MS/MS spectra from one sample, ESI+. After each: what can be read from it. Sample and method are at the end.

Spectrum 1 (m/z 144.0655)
- W (below 5%): 70.0132 / 103.0395 / 120.9806
- M (5-30%): 70.0658 / 84.0450 / 84.9603 / 88.0237 / 98.0969 / 100.0761 / 102.0553 / 102.9708 / 116.9722 / 120.9651 / 126.0551
- S (above 30% of base peak): 79.0185 [C5H3O+ (CH7NO2 lost)] / 85.0290 [C4H5O2+ (C2H5NO lost)] / 98.0605 / 144.0656 [C6H10NO3+ (precursor)]
What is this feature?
Ion formula C6H10NO3+; adduct and structure open. Another ion of the same compound would help confirm this. It comes off at 660 s.

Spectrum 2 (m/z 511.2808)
- M (5-30%): 81.0705 [C6H9+] / 91.0548 [C7H7+] / 93.0703 [C7H9+] / 107.0860 [C8H11+] / 123.1170 [C9H15+] / 320.2009 [C22H26NO+] / 338.2114 [C22H28NO2+] / 420.2164 / 511.2781 [C29H39N2O6+ (precursor)]
- S (above 30% of base peak): 100.0398 [C4H6NO2+] / 109.1016 [C8H13+] / 121.1013 [C9H13+] / 138.0550 [C7H8NO2+] / 394.2376 [C22H34O6+•] / 412.2486 [C25H34NO4+ (C4H5NO2 lost)] / 475.2582 / 483.0725 / 493.2670
Annotation?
Likely formula C29H38N2O6 ([M+H]+, ion C29H39N2O6+). It comes off at 661 s.

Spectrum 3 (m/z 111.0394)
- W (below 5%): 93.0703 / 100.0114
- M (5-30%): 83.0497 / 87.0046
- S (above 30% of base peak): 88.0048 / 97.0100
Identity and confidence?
Unassigned. It comes off at 682 s.

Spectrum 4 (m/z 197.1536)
- W (below 5%): 90.9482 / 109.1017 [C8H13+ (C4H8O2 lost)] / 137.0958
- M (5-30%): 72.9379 / 81.0704 [C6H9+] / 83.0497 [C5H7O+] / 95.0860 [C7H11+] / 113.9641 / 114.9666 / 123.0808 [C8H11O+ (C4H10O lost)] / 127.0758 [C7H11O2+ (C5H10 lost)] / 131.9744 / 132.9761
- S (above 30% of base peak): 141.0911 [C8H13O2+ (C4H8 lost)] / 197.1538 [C12H21O2+ (precursor)]
Annotation?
Likely formula C12H20O2 ([M+H]+, ion C12H21O2+). It comes off at 704 s.

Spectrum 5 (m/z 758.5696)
- M (5-30%): 86.0970 [C5H12N+] / 125.0000 [C2H6O4P+]
- S (above 30% of base peak): 184.0734 [C5H15NO4P+]
Best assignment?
[M+H]+ of PC 34:2, C42H80NO8P (rule-based lipid annotation). It comes off at 705 s.

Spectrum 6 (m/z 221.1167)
- W (below 5%): 81.0703 / 90.9773 / 95.0862 [C7H11+] / 105.0703 [C8H9+] / 109.1015 [C8H13+] / 119.0853 [C9H11+] / 121.1013 [C9H13+] / 135.1169 / 147.1173 / 161.1321 / 163.1113 / 203.1796
- M (5-30%): 119.0492 [C8H7O+] / 175.0284 / 203.1063 / 221.1144
- S (above 30% of base peak): 147.0441 [C9H7O2+ (C4H10O lost)] / 165.0548 [C9H9O3+ (C4H8 lost)]
Which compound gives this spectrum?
Ion formula C13H17O3+; adduct and structure open. It comes off at 709 s.

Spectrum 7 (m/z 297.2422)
- M (5-30%): 81.0704 [C6H9+] / 83.0864 [C6H11+] / 97.1019 [C7H13+] / 107.0860 [C8H11+] / 111.0810 [C7H11O+] / 123.1170 [C9H15+] / 135.1175 [C10H15+] / 139.1116 [C9H15O+] / 149.1324 [C11H17+] / 203.1796 [C15H23+ (C3H10O3 lost)] / 233.2267 [C17H29+ (CH2O2 + H2O lost)] / 261.2227 [C18H29O+ (2 H2O lost)]
- S (above 30% of base peak): 95.0860 [C7H11+] / 109.1016 [C8H13+] / 121.1016 [C9H13+] / 137.0963 [C9H13O+] / 253.1184 / 279.2318 [C18H31O2+ (H2O lost)]
Which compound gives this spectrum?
Ion formula C18H33O3+; adduct and structure open. It comes off at 720 s.

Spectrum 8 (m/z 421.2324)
- W (below 5%): 80.9485 / 90.9771 / 95.0860 / 141.0890 [C6H14NaO2+] / 203.0444 [C6H13NaO4P+] / 216.9230 / 357.2098
- M (5-30%): 98.9846 / 146.9818 [C2H5NaO4P+] / 155.0104 / 183.0418 / 221.0549 [C6H15NaO5P+] / 321.1439 [C12H27NaO6P+]
- S (above 30% of base peak): 421.2324 [C18H39NaO7P+ (precursor)]
Annotation?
Formula C18H39O7P, ion [M+Na]+. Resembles Tri(butoxyethyl)phosphate (CCCCOCCOP(=O)(OCCOCCCC)OCCOCCCC) but not peak for peak; possibly an isomer. Belongs to Organic acids and derivatives / Organic phosphoric acids and derivatives. It comes off at 739 s.

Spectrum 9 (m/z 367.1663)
- W (below 5%): 137.0579 / 140.0705 [C7H10NO2+] / 148.0761 [C9H10NO+] / 179.0685 / 184.0759 [C12H10NO+] / 190.0857 / 237.1102 / 279.1512 [C18H19N2O+ (C3H4O3 lost)] / 325.1547 [C19H21N2O3+ (C2H2O lost)] / 350.1400 [C21H20NO4+ (NH3 lost)]
- M (5-30%): 123.0419 / 160.0755 [C10H10NO+] / 182.0812 [C9H12NO3+] / 226.1227 [C15H16NO+] / 266.1174 / 307.1440 / 349.1545
- S (above 30% of base peak): 367.1664 [C21H23N2O4+ (precursor)]
Best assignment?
Likely formula C21H22N2O4 ([M+H]+, ion C21H23N2O4+). It comes off at 740 s.
Ranked candidates for C21H22N2O4 [M+H]+: Speradine a, CC(=O)C1=C(O)C2C3C4C(=O)N(C)c5cccc(c54)CC3C(C)(C)N2C1=O: 0.23; none of these: 0.77

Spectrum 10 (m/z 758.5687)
- M (5-30%): 86.0970 [C5H12N+] / 125.0001 [C2H6O4P+]
- S (above 30% of base peak): 184.0735 [C5H15NO4P+]
Which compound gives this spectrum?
Level 3: PC 34:2 | C42H80NO8P | [M+H]+. Only the total of carbons and double bonds is known. It comes off at 749 s.

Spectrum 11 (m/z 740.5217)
- W (below 5%): 119.0861 [C9H11+] / 137.1329 [C10H17+] / 161.1324 [C12H17+] / 337.2729
- M (5-30%): 79.0550 [C6H7+] / 83.0862 [C6H11+] / 91.0548 [C7H7+] / 93.0704 [C7H9+] / 105.0705 [C8H9+] / 107.0862 [C8H11+] / 109.1016 [C8H13+] / 121.1017 [C9H13+] / 123.1173 [C9H15+] / 135.1171 [C10H15+] / 306.2780
- S (above 30% of base peak): 81.0705 [C6H9+] / 95.0860 [C7H11+] / 599.5035 [C39H67O4+]
Best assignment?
[M+H]+ of PE 36:4, C41H74NO8P (rule-based lipid annotation). Only the total of carbons and double bonds is known. It comes off at 755 s.

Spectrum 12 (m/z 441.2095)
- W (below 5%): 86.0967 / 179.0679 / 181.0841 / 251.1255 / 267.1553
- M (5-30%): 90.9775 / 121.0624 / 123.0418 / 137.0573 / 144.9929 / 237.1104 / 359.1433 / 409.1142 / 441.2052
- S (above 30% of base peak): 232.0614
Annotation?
No confident match or formula. It comes off at 769 s.

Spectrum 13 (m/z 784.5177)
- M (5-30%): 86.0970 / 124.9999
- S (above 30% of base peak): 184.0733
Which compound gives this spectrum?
Unknown. It comes off at 775 s.

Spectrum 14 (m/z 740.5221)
- W (below 5%): 119.0856 / 120.9662 / 135.1169 / 263.2364 / 306.2803
- M (5-30%): 79.0549 [C6H7+] / 83.0862 [C6H11+] / 91.0548 [C7H7+] / 93.0704 [C7H9+] / 105.0702 [C8H9+] / 107.0859 [C8H11+] / 109.1016 [C8H13+] / 121.1013 [C9H13+] / 123.1170 [C9H15+] / 133.1012 [C10H13+]
- S (above 30% of base peak): 81.0705 [C6H9+] / 95.0860 [C7H11+] / 599.5031
Identity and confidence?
PE 36:4, C41H74NO8P, [M+H]+; phosphatidylethanolamine by its class-specific fragments. It comes off at 779 s.

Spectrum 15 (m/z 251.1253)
- W (below 5%): 81.0705 [C6H9+] / 99.9524 / 107.0860 [C8H11+] / 109.0653 [C7H9O+] / 109.1013 [C8H13+] / 121.1021 [C9H13+] / 123.0429 [C5H8NaO2+] / 123.0805 [C8H11O+] / 131.1236 / 134.8529 / 145.1020 / 163.0737 [C8H12NaO2+ (C4H8O2 lost)] / 164.9962
- M (5-30%): 210.0804
- S (above 30% of base peak): 131.0081 / 193.0834 [C9H14NaO3+ (C3H6O lost)] / 251.1254 [C12H20NaO4+ (precursor)]
Best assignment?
Ion formula C12H20NaO4+; adduct and structure open. It comes off at 783 s.

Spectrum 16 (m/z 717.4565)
- M (5-30%): 81.0704 [C6H9+] / 95.0861 [C7H11+] / 109.0652 [C7H9O+] / 109.1016 [C8H13+] / 119.0860 [C9H11+] / 121.1011 [C9H13+] / 133.1013 [C10H13+] / 135.0807 [C9H11O+] / 153.0909 [C9H13O2+] / 159.1169 [C12H15+] / 163.1118 [C11H15O+] / 171.1016 [C9H15O3+] / 247.1692 [C16H23O2+] / 576.5031
- S (above 30% of base peak): 107.0859 [C8H11+] / 123.0807 [C8H11O+] / 125.0963 [C8H13O+] / 149.0962 [C10H13O+]
Best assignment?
Ion formula C41H65O10+; adduct and structure open. It comes off at 789 s.

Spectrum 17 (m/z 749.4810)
- M (5-30%): 81.0705 [C6H9+] / 93.0704 [C7H9+] / 109.0653 [C7H9O+] / 109.1017 [C8H13+] / 119.0857 [C9H11+] / 133.1013 [C10H13+] / 135.0806 [C9H11O+] / 135.1174 [C10H15+] / 137.0955 / 163.1120 [C11H15O+] / 171.1016 [C9H15O3+] / 247.1691 / 503.3354
- S (above 30% of base peak): 107.0860 [C8H11+] / 123.0806 [C8H11O+] / 125.0964 [C8H13O+] / 149.0961 [C10H13O+] / 153.0912 [C9H13O2+]
What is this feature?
Ion formula C42H69O11+; adduct and structure open. It comes off at 796 s.

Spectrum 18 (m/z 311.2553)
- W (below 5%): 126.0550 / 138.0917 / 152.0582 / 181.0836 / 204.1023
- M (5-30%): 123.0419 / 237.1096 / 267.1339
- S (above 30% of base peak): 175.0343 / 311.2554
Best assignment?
Not annotated. It comes off at 799 s.

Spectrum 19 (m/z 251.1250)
- W (below 5%): 95.0496 / 95.0861 / 123.0417 [C5H8NaO2+] / 123.0813 / 123.1174 / 163.0728 [C8H12NaO2+ (C4H8O2 lost)] / 164.9954 / 205.1213 / 210.0808 / 225.0197 / 233.1156
- M (5-30%): 131.0082
- S (above 30% of base peak): 193.0837 [C9H14NaO3+ (C3H6O lost)] / 251.1252 [C12H20NaO4+ (precursor)]
Best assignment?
Ion formula C12H20NaO4+; adduct and structure open. It comes off at 807 s.

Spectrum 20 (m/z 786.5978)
- M (5-30%): 86.0970 [C5H12N+] / 125.0000 [C2H6O4P+] / 185.0769
- S (above 30% of base peak): 184.0734 [C5H15NO4P+]
What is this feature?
PC 36:2, C44H84NO8P, [M+H]+; phosphatidylcholine by its class-specific fragments. It comes off at 809 s.

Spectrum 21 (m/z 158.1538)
- W (below 5%): 70.0658 / 86.0970 [C5H12N+ (C4H8O lost)] / 102.0553 / 112.0760 / 116.1074
- M (5-30%): 112.1124 [C7H14N+ (C2H6O lost)]
- S (above 30% of base peak): 102.0918 [C5H12NO+ (C4H8 lost)] / 158.1540 [C9H20NO+ (precursor)]
What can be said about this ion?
Likely formula C9H19NO ([M+H]+, ion C9H20NO+). It comes off at 838 s.
Ranked candidates for C9H19NO [M+H]+: N,N-dibutylformamide, CCCCN(C=O)CCCC: 0.06; N-(2-methylpropyl)pentanamide, CCCCC(=O)NCC(C)C: 0.04; none of these: 0.90

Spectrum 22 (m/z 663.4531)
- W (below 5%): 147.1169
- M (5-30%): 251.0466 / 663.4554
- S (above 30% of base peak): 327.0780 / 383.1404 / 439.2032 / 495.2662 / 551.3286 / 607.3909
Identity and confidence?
Unknown. It comes off at 850 s.

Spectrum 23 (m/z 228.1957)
- M (5-30%): 93.0704 [C7H9+] / 97.0653 [C6H9O+] / 97.1018 [C7H13+] / 107.0859 [C8H11+] / 119.0855 [C9H11+] / 123.1172 [C9H15+] / 133.1014 [C10H13+ (C3H13NO2 lost)] / 137.0963 / 147.1169 [C11H15+ (C2H11NO2 lost)] / 151.1483 [C11H19+ (C2H7NO2 lost)] / 193.1590 [C13H21O+ (H2O + NH3 lost)] / 211.1688 / 228.1956 [C13H26NO2+ (precursor)]
- S (above 30% of base peak): 81.0705 [C6H9+] / 83.0862 [C6H11+] / 95.0860 [C7H11+] / 109.1014 [C8H13+] / 175.1480 [C13H19+ (2 H2O + NH3 lost)]
Annotation?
Ion formula C13H26NO2+; adduct and structure open. Class: Fatty Acyls. It comes off at 851 s.

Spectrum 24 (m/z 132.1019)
- W (below 5%): 90.0920 / 91.0546 / 100.0143 / 112.0180 / 121.9663
- M (5-30%): 71.0500 [C4H7O+ (C2H7NO lost)] / 88.0048 / 97.0100 / 98.0077 / 115.9642 / 117.9598 / 132.1019 [C6H14NO2+ (precursor)]
- S (above 30% of base peak): 73.0291 [C3H5O2+ (C3H9N lost)] / 86.0970 [C5H12N+ (CH2O2 lost)] / 89.0025
What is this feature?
Likely formula C6H13NO2 ([M+H]+, ion C6H14NO2+). It comes off at 852 s.
Ranked candidates for C6H13NO2 [M+H]+: Leucine, CC(C)CC(N)C(=O)O: 0.06; Isoleucine, CCC(C)C(N)C(=O)O: 0.06; Norleucine, CCCCC(N)C(=O)O: 0.04; none of these: 0.84

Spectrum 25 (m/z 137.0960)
- W (below 5%): 79.0550 [C6H7+ (C3H6O lost)] / 91.0547 [C7H7+ (C2H6O lost)] / 93.0706 [C7H9+ (C2H4O lost)] / 95.0498 [C6H7O+ (C3H6 lost)] / 119.0861 [C9H11+ (H2O lost)]
- M (5-30%): 81.0707 [C6H9+ (C3H4O lost)] / 109.0653 [C7H9O+ (C2H4 lost)] / 109.1016 [C8H13+ (CO lost)] / 122.0731 [C8H10O+•]
- S (above 30% of base peak): 95.0861 [C7H11+ (C2H2O lost)] / 137.0963 [C9H13O+ (precursor)]
Identity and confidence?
Ion formula C9H13O+; adduct and structure open. It comes off at 854 s.
Ranked candidates for C9H12O [M+H]+: 4-Ethyl-2-methylphenol, CCc1ccc(O)c(C)c1: 0.05; 2-Ethyl-6-methylphenol, CCc1cccc(C)c1O: 0.04; Cc1ccc(C(C)O)cc1: 0.04; 2-Ethyl-4-methylphenol, CCc1cc(C)ccc1O: 0.03; none of these: 0.84

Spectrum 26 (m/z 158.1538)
- W (below 5%): 102.0552 / 112.0760
- M (5-30%): 86.0970 [C5H12N+ (C4H8O lost)] / 112.1125 [C7H14N+ (C2H6O lost)]
- S (above 30% of base peak): 102.0918 [C5H12NO+ (C4H8 lost)] / 158.1539 [C9H20NO+ (precursor)]
Which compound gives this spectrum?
Likely formula C9H19NO ([M+H]+, ion C9H20NO+). It comes off at 862 s.
Ranked candidates for C9H19NO [M+H]+: N,N-dibutylformamide, CCCCN(C=O)CCCC: 0.12; N-(2-methylpropyl)pentanamide, CCCCC(=O)NCC(C)C: 0.04; none of these: 0.84

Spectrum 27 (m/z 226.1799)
- M (5-30%): 83.0861 [C6H11+] / 97.0653 [C6H9O+] / 98.0604 / 109.1014 [C8H13+] / 121.1014 [C9H13+] / 149.1326 [C11H17+ (C2H7NO2 lost)] / 180.1745 [C12H22N+ (CH2O2 lost)] / 209.1533
- S (above 30% of base peak): 79.0548 [C6H7+] / 81.0705 [C6H9+] / 91.0548 [C7H7+] / 93.0704 [C7H9+] / 95.0860 [C7H11+] / 107.0859 [C8H11+] / 131.0856 [C10H11+ (C3H13NO2 lost)] / 163.1481 [C12H19+ (CH5NO2 lost)] / 173.1326 [C13H17+ (2 H2O + NH3 lost)] / 226.1801 [C13H24NO2+ (precursor)]
What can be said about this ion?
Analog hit: Brassylic acid | O=C(O)CCCCCCCCCCCC(=O)O | [M+H-H2O]+ | delta -0.9840 | +HN -O. (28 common, 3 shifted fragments) Ion formula C13H24NO2+. Likely change: O replaced by NH (such as acid to amide). Treat the relationship as a lead only. It comes off at 881 s.

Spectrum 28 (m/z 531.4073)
- W (below 5%): 83.0862 [C6H11+] / 111.1172 [C8H15+]
- M (5-30%): 71.0862 [C5H11+] / 73.0291 [C3H5O2+] / 77.0062 [C2H5OS+] / 85.1018 [C6H13+] / 97.1016 [C7H13+] / 123.0112 [C3H7O3S+] / 345.2092
- S (above 30% of base peak): 105.0009 [C3H5O2S+]
What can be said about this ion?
C30H58O5S, [M+H]+: CCCCCCCCCCCCOC(=O)CCSCCC(=O)OCCCCCCC(O)CCCCC or an isomer (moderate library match). The spectrum does not place double bonds or branches. Belongs to Carboxylic acids and derivatives. It comes off at 910 s.

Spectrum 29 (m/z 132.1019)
- W (below 5%): 71.0498 [C4H7O+ (C2H7NO lost)] / 91.0548
- S (above 30% of base peak): 73.0291 [C3H5O2+ (C3H9N lost)] / 86.0970 [C5H12N+ (CH2O2 lost)] / 132.1021 [C6H14NO2+ (precursor)]
Annotation?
Ion formula C6H14NO2+; adduct and structure open. It comes off at 916 s.
Ranked candidates for C6H14NO2 [M]+: 2-formyloxyethyl(trimethyl)azanium, C[N+](C)(C)CCOC=O: 0.46; none of these: 0.54

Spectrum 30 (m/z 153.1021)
- W (below 5%): 91.0546 / 95.0496 [C6H7O+ (C2H6N2 lost)] / 107.0859 / 112.0766 / 135.0801 / 135.0908
- M (5-30%): 71.0498 [C4H7O+ (C4H6N2 lost)] / 93.0702 [C7H9+ (CH4N2O lost)] / 111.0808 [C7H11O+ (CH2N2 lost)]
- S (above 30% of base peak): 83.0610 [C4H7N2+ (C4H6O lost)] / 153.1022 [C8H13N2O+ (precursor)]
Annotation?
Ion formula C8H13N2O+; adduct and structure open. It comes off at 919 s.

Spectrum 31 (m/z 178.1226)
- S (above 30% of base peak): 91.0548 [C7H7+ (C4H9NO lost)] / 119.0494 [C8H7O+ (C3H9N lost)] / 178.1225 [C11H16NO+ (precursor)]
Best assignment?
Ion formula C11H16NO+; adduct and structure open. It comes off at 922 s.
Ranked candidates for C11H16NO [M]+: trimethyl(phenacyl)azanium, C[N+](C)(C)CC(=O)c1ccccc1: 0.19; [(E)-2-(4-hydroxyphenyl)ethenyl]-trimethylazanium, C[N+](C)(C)C=Cc1ccc(O)cc1: 0.06; trimethyl-(4-methylbenzoyl)azanium, Cc1ccc(C(=O)[N+](C)(C)C)cc1: 0.06; (2-formylphenyl)methyl-trimethylazanium, C[N+](C)(C)Cc1ccccc1C=O: 0.04; none of these: 0.65

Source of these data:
Instrument: Q Exactive
Run type: blank
Project: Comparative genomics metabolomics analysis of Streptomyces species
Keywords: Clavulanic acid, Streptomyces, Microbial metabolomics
